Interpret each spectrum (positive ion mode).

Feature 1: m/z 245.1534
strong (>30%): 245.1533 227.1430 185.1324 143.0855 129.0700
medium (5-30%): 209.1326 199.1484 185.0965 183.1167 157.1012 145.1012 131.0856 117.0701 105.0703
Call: Ion formula C16H21O2+; adduct and structure open. Estimated probability 1.00. Elutes at 8.2 min.
Peak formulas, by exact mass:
105.0703: C8H9+
117.0701: C9H9+
129.0700: C10H9+
131.0856: C10H11+
143.0855: C11H11+
145.1012: C11H13+
157.1012: C12H13+
183.1167: C14H15+
185.0965: C13H13O+
185.1324: C14H17+
199.1484: C15H19+
209.1326: C16H17+
227.1430: C16H19O+
245.1533: precursor

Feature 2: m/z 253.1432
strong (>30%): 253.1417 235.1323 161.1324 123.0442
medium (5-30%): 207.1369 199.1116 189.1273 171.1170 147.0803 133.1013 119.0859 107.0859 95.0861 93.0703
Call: Unknown. Elutes at 8.3 min.

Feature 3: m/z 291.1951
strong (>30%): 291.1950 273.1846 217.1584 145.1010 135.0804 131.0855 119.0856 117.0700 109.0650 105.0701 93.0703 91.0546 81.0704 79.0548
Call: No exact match. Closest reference: Rupestonic acid, C=C(C(=O)O)C1CCC(C)C2CC(=O)C(C)=C2C1 ([M+H]+ 249.1485), shifted by +42.0470 (+C3H6). Formula C18H26O3, [M+H]+. Treat the relationship as a lead only. Elutes at 8.3 min.
Peak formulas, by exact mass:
79.0548: C6H7+
81.0704: C6H9+
91.0546: C7H7+
93.0703: C7H9+
105.0701: C8H9+
109.0650: C7H9O+
117.0700: C9H9+
119.0856: C9H11+
131.0855: C10H11+
135.0804: C9H11O+
145.1010: C11H13+
273.1846: C18H25O2+
291.1950: precursor

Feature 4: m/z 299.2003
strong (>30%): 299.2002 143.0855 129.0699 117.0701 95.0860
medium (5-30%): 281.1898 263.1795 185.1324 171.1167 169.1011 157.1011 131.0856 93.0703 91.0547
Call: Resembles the [M+H-H2O]+ spectrum of FA 20:5;O (m/z 301.2162); the precursor differs by -H2. Ion formula C20H27O2+. Treat the relationship as a lead only. Elutes at 8.4 min.
Peak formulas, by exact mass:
91.0547: C7H7+
93.0703: C7H9+
95.0860: C7H11+
117.0701: C9H9+
129.0699: C10H9+
131.0856: C10H11+
143.0855: C11H11+
157.1011: C12H13+
169.1011: C13H13+
171.1167: C13H15+
185.1324: C14H17+
263.1795: C20H23+
281.1898: C20H25O+
299.2002: precursor

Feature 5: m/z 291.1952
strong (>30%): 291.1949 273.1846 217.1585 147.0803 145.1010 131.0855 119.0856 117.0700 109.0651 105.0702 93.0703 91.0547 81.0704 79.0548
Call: Ion formula C18H27O3+; adduct and structure open. Estimated probability 1.00. Elutes at 8.4 min.
Peak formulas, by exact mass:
79.0548: C6H7+
81.0704: C6H9+
91.0547: C7H7+
93.0703: C7H9+
105.0702: C8H9+
109.0651: C7H9O+
117.0700: C9H9+
119.0856: C9H11+
131.0855: C10H11+
145.1010: C11H13+
147.0803: C10H11O+
217.1585: C15H21O+
273.1846: C18H25O2+
291.1949: precursor

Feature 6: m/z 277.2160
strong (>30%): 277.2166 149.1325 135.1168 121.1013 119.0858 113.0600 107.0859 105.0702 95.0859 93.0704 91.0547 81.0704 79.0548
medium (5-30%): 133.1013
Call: Ion formula C18H29O2+; adduct and structure open. Class: Fatty Acyls. Estimated probability 1.00. Elutes at 8.4 min.
Peak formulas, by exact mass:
79.0548: C6H7+
81.0704: C6H9+
91.0547: C7H7+
93.0704: C7H9+
95.0859: C7H11+
105.0702: C8H9+
107.0859: C8H11+
113.0600: C6H9O2+
119.0858: C9H11+
133.1013: C10H13+
135.1168: C10H15+
149.1325: C11H17+
277.2166: precursor

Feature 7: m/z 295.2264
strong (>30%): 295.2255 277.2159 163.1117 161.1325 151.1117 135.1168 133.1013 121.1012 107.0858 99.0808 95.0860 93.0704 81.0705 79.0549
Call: Ion formula C18H31O3+; adduct and structure open. Estimated probability 1.00. Elutes at 8.5 min.
Peak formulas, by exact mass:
79.0549: C6H7+
81.0705: C6H9+
93.0704: C7H9+
95.0860: C7H11+
99.0808: C6H11O+
107.0858: C8H11+
133.1013: C10H13+
135.1168: C10H15+
151.1117: C10H15O+
161.1325: C12H17+
163.1117: C11H15O+
277.2159: C18H29O2+
295.2255: precursor

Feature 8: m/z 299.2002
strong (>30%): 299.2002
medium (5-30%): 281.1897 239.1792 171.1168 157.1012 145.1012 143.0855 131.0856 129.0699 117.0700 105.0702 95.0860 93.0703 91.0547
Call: Ion formula C20H27O2+; adduct and structure open. Estimated probability 1.00. Elutes at 8.5 min.
Peak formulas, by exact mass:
91.0547: C7H7+
93.0703: C7H9+
95.0860: C7H11+
105.0702: C8H9+
117.0700: C9H9+
129.0699: C10H9+
131.0856: C10H11+
143.0855: C11H11+
145.1012: C11H13+
157.1012: C12H13+
171.1168: C13H15+
239.1792: C18H23+
281.1897: C20H25O+
299.2002: precursor

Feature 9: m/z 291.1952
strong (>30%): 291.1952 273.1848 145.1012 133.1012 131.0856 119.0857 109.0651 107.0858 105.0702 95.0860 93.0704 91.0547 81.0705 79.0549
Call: Level 3: related to the [M+H-H2O]+ ion of FA 18:4+1O, CCC=CCC1C(=O)C=CC1CCCCCCCC(=O)O, with +O (+15.9949 Da). That gives C18H27O3+. Suggests an extra oxygen (hydroxylated or oxidized form). The scaffold is a hypothesis. Elutes at 8.5 min.
Peak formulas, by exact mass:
79.0549: C6H7+
81.0705: C6H9+
91.0547: C7H7+
93.0704: C7H9+
95.0860: C7H11+
105.0702: C8H9+
107.0858: C8H11+
109.0651: C7H9O+
119.0857: C9H11+
131.0856: C10H11+
133.1012: C10H13+
145.1012: C11H13+
273.1848: C18H25O2+
291.1952: precursor

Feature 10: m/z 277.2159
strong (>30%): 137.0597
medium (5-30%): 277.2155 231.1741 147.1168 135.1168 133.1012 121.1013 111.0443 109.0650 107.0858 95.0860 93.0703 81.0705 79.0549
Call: Ion formula C18H29O2+; adduct and structure open. Estimated probability 1.00. Elutes at 8.5 min.
Peak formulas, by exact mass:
79.0549: C6H7+
81.0705: C6H9+
93.0703: C7H9+
95.0860: C7H11+
107.0858: C8H11+
109.0650: C7H9O+
111.0443: C6H7O2+
133.1012: C10H13+
135.1168: C10H15+
137.0597: C8H9O2+
147.1168: C11H15+
231.1741: C16H23O+
277.2155: precursor

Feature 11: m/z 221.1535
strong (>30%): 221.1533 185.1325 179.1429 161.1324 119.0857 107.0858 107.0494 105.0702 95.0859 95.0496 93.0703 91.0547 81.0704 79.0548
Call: Ion formula C14H21O2+; adduct and structure open. Estimated probability 1.00. Elutes at 8.6 min.
Peak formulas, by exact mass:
79.0548: C6H7+
81.0704: C6H9+
91.0547: C7H7+
93.0703: C7H9+
95.0496: C6H7O+
95.0859: C7H11+
105.0702: C8H9+
107.0494: C7H7O+
107.0858: C8H11+
119.0857: C9H11+
161.1324: C12H17+
179.1429: C12H19O+
185.1325: C14H17+
221.1533: precursor

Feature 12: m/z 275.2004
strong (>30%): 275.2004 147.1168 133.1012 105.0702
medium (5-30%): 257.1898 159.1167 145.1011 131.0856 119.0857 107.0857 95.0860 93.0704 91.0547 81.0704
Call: Ion formula C18H27O2+; adduct and structure open. Class: Fatty Acyls. Estimated probability 1.00. Elutes at 8.6 min.
Peak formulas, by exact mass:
81.0704: C6H9+
91.0547: C7H7+
93.0704: C7H9+
95.0860: C7H11+
105.0702: C8H9+
107.0857: C8H11+
119.0857: C9H11+
131.0856: C10H11+
133.1012: C10H13+
145.1011: C11H13+
147.1168: C11H15+
159.1167: C12H15+
257.1898: C18H25O+
275.2004: precursor

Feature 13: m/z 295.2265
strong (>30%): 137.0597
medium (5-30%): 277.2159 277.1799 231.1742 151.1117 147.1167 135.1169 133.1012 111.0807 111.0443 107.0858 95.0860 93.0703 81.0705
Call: Ion formula C18H31O3+; adduct and structure open. Estimated probability 1.00. Elutes at 8.6 min.
Peak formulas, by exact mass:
81.0705: C6H9+
93.0703: C7H9+
95.0860: C7H11+
107.0858: C8H11+
111.0443: C6H7O2+
111.0807: C7H11O+
133.1012: C10H13+
135.1169: C10H15+
137.0597: C8H9O2+
147.1167: C11H15+
151.1117: C10H15O+
231.1742: C16H23O+
277.2159: C18H29O2+

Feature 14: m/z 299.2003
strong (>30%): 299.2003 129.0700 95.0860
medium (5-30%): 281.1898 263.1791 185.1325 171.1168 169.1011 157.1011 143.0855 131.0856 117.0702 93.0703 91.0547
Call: Ion formula C20H27O2+; adduct and structure open. Estimated probability 1.00. Elutes at 8.6 min.
Peak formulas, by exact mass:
91.0547: C7H7+
93.0703: C7H9+
95.0860: C7H11+
117.0702: C9H9+
129.0700: C10H9+
131.0856: C10H11+
143.0855: C11H11+
157.1011: C12H13+
169.1011: C13H13+
171.1168: C13H15+
185.1325: C14H17+
263.1791: C20H23+
281.1898: C20H25O+
299.2003: precursor

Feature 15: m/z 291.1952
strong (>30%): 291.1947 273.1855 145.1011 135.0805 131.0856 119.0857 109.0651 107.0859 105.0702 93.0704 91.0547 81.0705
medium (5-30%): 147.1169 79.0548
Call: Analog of 8-[3-oxo-2-[(E)-pent-2-enyl]cyclopenten-1-yl]octanoic acid (CCC=CCC1=C(CCCCCCCC(=O)O)CCC1=O); mass difference -2.0157, -H2. Likely C18H26O3, observed as [M+H]+. Suggests two fewer hydrogens (one more ring or double bond). Treat the relationship as a lead only. Elutes at 8.6 min.
Peak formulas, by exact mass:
79.0548: C6H7+
81.0705: C6H9+
91.0547: C7H7+
93.0704: C7H9+
105.0702: C8H9+
107.0859: C8H11+
109.0651: C7H9O+
119.0857: C9H11+
131.0856: C10H11+
135.0805: C9H11O+
145.1011: C11H13+
147.1169: C11H15+
273.1855: C18H25O2+
291.1947: precursor

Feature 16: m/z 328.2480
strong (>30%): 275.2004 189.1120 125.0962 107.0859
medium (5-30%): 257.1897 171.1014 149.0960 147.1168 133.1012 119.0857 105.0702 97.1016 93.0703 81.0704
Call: Ion formula C18H34NO4+; adduct and structure open. Estimated probability 1.00. Elutes at 8.6 min.
Peak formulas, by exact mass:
81.0704: C6H9+
93.0703: C7H9+
97.1016: C7H13+
105.0702: C8H9+
107.0859: C8H11+
119.0857: C9H11+
125.0962: C8H13O+
133.1012: C10H13+
147.1168: C11H15+
149.0960: C10H13O+
171.1014: C9H15O3+
189.1120: C9H17O4+
257.1897: C18H25O+
275.2004: C18H27O2+

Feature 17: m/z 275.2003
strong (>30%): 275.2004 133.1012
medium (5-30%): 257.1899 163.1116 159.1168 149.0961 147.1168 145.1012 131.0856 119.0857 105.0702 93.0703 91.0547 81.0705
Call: Ion formula C18H27O2+; adduct and structure open. Class: Fatty Acyls. Estimated probability 1.00. Elutes at 8.7 min.
Peak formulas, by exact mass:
81.0705: C6H9+
91.0547: C7H7+
93.0703: C7H9+
105.0702: C8H9+
119.0857: C9H11+
131.0856: C10H11+
133.1012: C10H13+
145.1012: C11H13+
147.1168: C11H15+
149.0961: C10H13O+
159.1168: C12H15+
163.1116: C11H15O+
257.1899: C18H25O+
275.2004: precursor

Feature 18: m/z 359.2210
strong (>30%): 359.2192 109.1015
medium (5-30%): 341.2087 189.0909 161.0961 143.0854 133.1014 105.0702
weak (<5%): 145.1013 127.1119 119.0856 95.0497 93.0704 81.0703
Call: Ion formula C22H31O4+; adduct and structure open. Estimated probability 1.00. Elutes at 8.7 min.
Peak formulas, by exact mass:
105.0702: C8H9+
109.1015: C8H13+
127.1119: C8H15O+
133.1014: C10H13+
143.0854: C11H11+
161.0961: C11H13O+
189.0909: C12H13O2+
359.2192: precursor

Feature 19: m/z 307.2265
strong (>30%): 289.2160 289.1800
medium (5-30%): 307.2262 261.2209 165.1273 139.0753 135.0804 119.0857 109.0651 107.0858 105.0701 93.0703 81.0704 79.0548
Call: Ion formula C19H31O3+; adduct and structure open. Estimated probability 1.00. Elutes at 8.7 min.
Peak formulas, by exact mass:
79.0548: C6H7+
81.0704: C6H9+
93.0703: C7H9+
105.0701: C8H9+
107.0858: C8H11+
109.0651: C7H9O+
119.0857: C9H11+
135.0804: C9H11O+
139.0753: C8H11O2+
165.1273: C11H17O+
261.2209: C18H29O+
289.2160: C19H29O2+
307.2262: precursor

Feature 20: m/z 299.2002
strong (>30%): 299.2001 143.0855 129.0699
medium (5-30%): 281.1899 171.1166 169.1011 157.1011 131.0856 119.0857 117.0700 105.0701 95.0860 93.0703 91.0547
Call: Ion formula C20H27O2+; adduct and structure open. Estimated probability 1.00. Elutes at 8.7 min.
Peak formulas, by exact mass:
91.0547: C7H7+
93.0703: C7H9+
95.0860: C7H11+
105.0701: C8H9+
117.0700: C9H9+
119.0857: C9H11+
129.0699: C10H9+
131.0856: C10H11+
143.0855: C11H11+
157.1011: C12H13+
169.1011: C13H13+
171.1166: C13H15+
281.1899: C20H25O+
299.2001: precursor

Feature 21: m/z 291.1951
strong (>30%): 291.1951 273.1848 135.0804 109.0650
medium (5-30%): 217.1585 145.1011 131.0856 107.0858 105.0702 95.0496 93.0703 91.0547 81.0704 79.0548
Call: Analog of nandrolone (CC12CCC3C4=C(CCC3C1CCC2O)CC(=O)CC4); mass difference +15.9949, +O. Ion C18H27O3+, neutral C18H26O3. The formula is firmer than the structure. Elutes at 8.7 min.
Peak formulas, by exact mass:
79.0548: C6H7+
81.0704: C6H9+
91.0547: C7H7+
93.0703: C7H9+
95.0496: C6H7O+
105.0702: C8H9+
107.0858: C8H11+
109.0650: C7H9O+
131.0856: C10H11+
135.0804: C9H11O+
145.1011: C11H13+
273.1848: C18H25O2+
291.1951: precursor

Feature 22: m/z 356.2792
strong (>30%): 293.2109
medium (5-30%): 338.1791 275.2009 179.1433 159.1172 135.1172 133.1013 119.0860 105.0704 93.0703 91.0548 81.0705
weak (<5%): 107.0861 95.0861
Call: Likely formula C20H34O4 ([M+NH4]+, ion C20H38NO4+). Estimated probability 0.81. Elutes at 8.7 min.
Peak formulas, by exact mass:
81.0705: C6H9+
91.0548: C7H7+
93.0703: C7H9+
95.0861: C7H11+
105.0704: C8H9+
107.0861: C8H11+
119.0860: C9H11+
133.1013: C10H13+
135.1172: C10H15+
159.1172: C12H15+
179.1433: C12H19O+
275.2009: C18H27O2+
293.2109: C18H29O3+

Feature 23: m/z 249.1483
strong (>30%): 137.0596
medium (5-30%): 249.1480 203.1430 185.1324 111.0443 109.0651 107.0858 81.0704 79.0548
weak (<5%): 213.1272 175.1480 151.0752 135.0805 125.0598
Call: Ion formula C15H21O3+; adduct and structure open. Estimated probability 1.00. Elutes at 8.7 min.
Peak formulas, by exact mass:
79.0548: C6H7+
81.0704: C6H9+
107.0858: C8H11+
109.0651: C7H9O+
111.0443: C6H7O2+
125.0598: C7H9O2+
137.0596: C8H9O2+
175.1480: C13H19+
185.1324: C14H17+
203.1430: C14H19O+
213.1272: C15H17O+
249.1480: precursor

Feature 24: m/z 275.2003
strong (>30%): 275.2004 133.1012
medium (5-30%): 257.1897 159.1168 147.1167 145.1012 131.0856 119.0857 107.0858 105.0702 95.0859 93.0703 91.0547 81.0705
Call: Ion formula C18H27O2+; adduct and structure open. Class: Fatty Acyls. Estimated probability 1.00. Elutes at 8.8 min.
Peak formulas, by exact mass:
81.0705: C6H9+
91.0547: C7H7+
93.0703: C7H9+
95.0859: C7H11+
105.0702: C8H9+
107.0858: C8H11+
119.0857: C9H11+
131.0856: C10H11+
133.1012: C10H13+
145.1012: C11H13+
147.1167: C11H15+
159.1168: C12H15+
257.1897: C18H25O+
275.2004: precursor

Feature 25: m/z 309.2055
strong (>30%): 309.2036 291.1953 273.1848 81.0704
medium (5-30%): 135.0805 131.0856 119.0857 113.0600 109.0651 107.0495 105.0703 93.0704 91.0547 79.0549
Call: Level 3: related to the [M+H-H2O]+ ion of FA 18:4+1O, CCC=CCC1C(=O)C=CC1CCCCCCCC(=O)O, with +H2O2 (+34.0055 Da). That gives C18H29O4+. The formula is firmer than the structure. Elutes at 8.8 min.
Peak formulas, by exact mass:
79.0549: C6H7+
81.0704: C6H9+
91.0547: C7H7+
93.0704: C7H9+
105.0703: C8H9+
107.0495: C7H7O+
109.0651: C7H9O+
113.0600: C6H9O2+
119.0857: C9H11+
131.0856: C10H11+
135.0805: C9H11O+
273.1848: C18H25O2+
291.1953: C18H27O3+
309.2036: precursor

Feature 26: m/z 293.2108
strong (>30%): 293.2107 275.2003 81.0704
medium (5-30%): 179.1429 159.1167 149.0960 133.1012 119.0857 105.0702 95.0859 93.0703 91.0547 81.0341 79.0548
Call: Ion formula C18H29O3+; adduct and structure open. Class: Fatty Acyls. Estimated probability 0.99. Elutes at 8.8 min.
Peak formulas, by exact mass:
79.0548: C6H7+
81.0341: C5H5O+
81.0704: C6H9+
91.0547: C7H7+
93.0703: C7H9+
95.0859: C7H11+
105.0702: C8H9+
119.0857: C9H11+
133.1012: C10H13+
149.0960: C10H13O+
159.1167: C12H15+
179.1429: C12H19O+
275.2003: C18H27O2+
293.2107: precursor

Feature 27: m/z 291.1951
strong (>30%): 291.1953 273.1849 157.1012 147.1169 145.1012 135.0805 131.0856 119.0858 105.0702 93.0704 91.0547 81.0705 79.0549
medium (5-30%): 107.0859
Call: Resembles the [M+H]+ spectrum of 8-[3-oxo-2-[(E)-pent-2-enyl]cyclopenten-1-yl]octanoic acid (CCC=CCC1=C(CCCCCCCC(=O)O)CCC1=O, m/z 293.2111); the precursor differs by -H2. Formula C18H26O3, [M+H]+. Suggests two fewer hydrogens (one more ring or double bond). Treat the relationship as a lead only. Co-elutes with scan 25, which gives this ion as a fragment: possibly formed in the source. Elutes at 8.8 min.
Peak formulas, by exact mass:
79.0549: C6H7+
81.0705: C6H9+
91.0547: C7H7+
93.0704: C7H9+
105.0702: C8H9+
107.0859: C8H11+
119.0858: C9H11+
131.0856: C10H11+
135.0805: C9H11O+
145.1012: C11H13+
147.1169: C11H15+
157.1012: C12H13+
273.1849: C18H25O2+
291.1953: precursor

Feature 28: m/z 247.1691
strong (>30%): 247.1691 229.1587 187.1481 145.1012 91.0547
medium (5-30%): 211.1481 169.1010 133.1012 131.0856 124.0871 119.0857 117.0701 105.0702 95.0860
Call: Ion formula C16H23O2+; adduct and structure open. Estimated probability 1.00. Elutes at 8.8 min.
Peak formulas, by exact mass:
91.0547: C7H7+
95.0860: C7H11+
105.0702: C8H9+
117.0701: C9H9+
119.0857: C9H11+
131.0856: C10H11+
133.1012: C10H13+
145.1012: C11H13+
169.1010: C13H13+
187.1481: C14H19+
211.1481: C16H19+
229.1587: C16H21O+
247.1691: precursor

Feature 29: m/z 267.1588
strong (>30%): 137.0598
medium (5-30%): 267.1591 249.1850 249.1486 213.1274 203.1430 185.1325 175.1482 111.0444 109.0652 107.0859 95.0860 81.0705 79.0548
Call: Ion formula C15H23O4+; adduct and structure open. Estimated probability 1.00. Elutes at 8.9 min.
Peak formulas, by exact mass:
79.0548: C6H7+
81.0705: C6H9+
95.0860: C7H11+
107.0859: C8H11+
109.0652: C7H9O+
111.0444: C6H7O2+
137.0598: C8H9O2+
175.1482: C13H19+
185.1325: C14H17+
203.1430: C14H19O+
213.1274: C15H17O+
249.1486: C15H21O3+
267.1591: precursor

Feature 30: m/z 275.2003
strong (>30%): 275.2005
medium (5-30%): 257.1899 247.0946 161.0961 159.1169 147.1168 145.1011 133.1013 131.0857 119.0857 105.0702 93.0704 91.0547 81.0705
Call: Ion formula C18H27O2+; adduct and structure open. Class: Fatty Acyls. Estimated probability 1.00. Elutes at 8.9 min.
Peak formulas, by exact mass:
81.0705: C6H9+
91.0547: C7H7+
93.0704: C7H9+
105.0702: C8H9+
119.0857: C9H11+
131.0857: C10H11+
133.1013: C10H13+
145.1011: C11H13+
147.1168: C11H15+
159.1169: C12H15+
161.0961: C11H13O+
257.1899: C18H25O+
275.2005: precursor

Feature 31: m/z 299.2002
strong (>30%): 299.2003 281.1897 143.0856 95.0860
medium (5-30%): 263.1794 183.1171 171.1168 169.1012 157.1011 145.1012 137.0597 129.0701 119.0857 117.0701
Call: Ion formula C20H27O2+; adduct and structure open. Estimated probability 1.00. Elutes at 8.9 min.
Peak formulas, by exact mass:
95.0860: C7H11+
117.0701: C9H9+
119.0857: C9H11+
129.0701: C10H9+
137.0597: C8H9O2+
143.0856: C11H11+
145.1012: C11H13+
157.1011: C12H13+
169.1012: C13H13+
171.1168: C13H15+
183.1171: C14H15+
263.1794: C20H23+
281.1897: C20H25O+
299.2003: precursor

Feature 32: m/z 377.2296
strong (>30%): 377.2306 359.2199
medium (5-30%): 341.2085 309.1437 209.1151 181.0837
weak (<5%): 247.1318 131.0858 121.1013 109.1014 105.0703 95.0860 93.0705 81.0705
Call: Likely formula C20H34O5 ([M+Na]+, ion C20H34NaO5+). Estimated probability 1.00. Elutes at 8.9 min.
Peak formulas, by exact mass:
81.0705: C6H9+
93.0705: C7H9+
95.0860: C7H11+
105.0703: C8H9+
109.1014: C8H13+
131.0858: C10H11+
181.0837: C8H14NaO3+
209.1151: C10H18NaO3+
247.1318: C13H20NaO3+
359.2199: C20H32NaO4+
377.2306: precursor
Structure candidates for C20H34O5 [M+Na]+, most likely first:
dinoprost, CCCCCC(O)C=CC1C(O)CC(O)C1CC=CCCCC(=O)O 0.34
Prostaglandin H1, CCCCCC(O)C=CC1C2CC(OO2)C1CCCCCCC(=O)O 0.04
CCC=CCC1C(O)CC(O)C1C=CC(O)CCCCCCC(=O)O (in silico) 0.03
none of these 0.59

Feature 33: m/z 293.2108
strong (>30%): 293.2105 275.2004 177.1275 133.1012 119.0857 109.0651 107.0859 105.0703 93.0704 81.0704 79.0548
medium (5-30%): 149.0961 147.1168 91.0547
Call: Ion formula C18H29O3+; adduct and structure open. Class: Fatty Acyls. Estimated probability 1.00. Elutes at 8.9 min.
Peak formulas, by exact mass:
79.0548: C6H7+
81.0704: C6H9+
91.0547: C7H7+
93.0704: C7H9+
105.0703: C8H9+
107.0859: C8H11+
109.0651: C7H9O+
119.0857: C9H11+
133.1012: C10H13+
147.1168: C11H15+
149.0961: C10H13O+
177.1275: C12H17O+
275.2004: C18H27O2+
293.2105: precursor

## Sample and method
Source given for the study: environmental samples
Acquired on: Q Exactive
Preparation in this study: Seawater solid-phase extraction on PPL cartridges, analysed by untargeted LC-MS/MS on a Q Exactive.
Material: coastal sea water DOM
Extract: PPL solid-phase extraction
Study: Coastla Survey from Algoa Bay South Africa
Tags: DOM, South Africa, Algoa Bay, Environmental Metabolomics, NTS
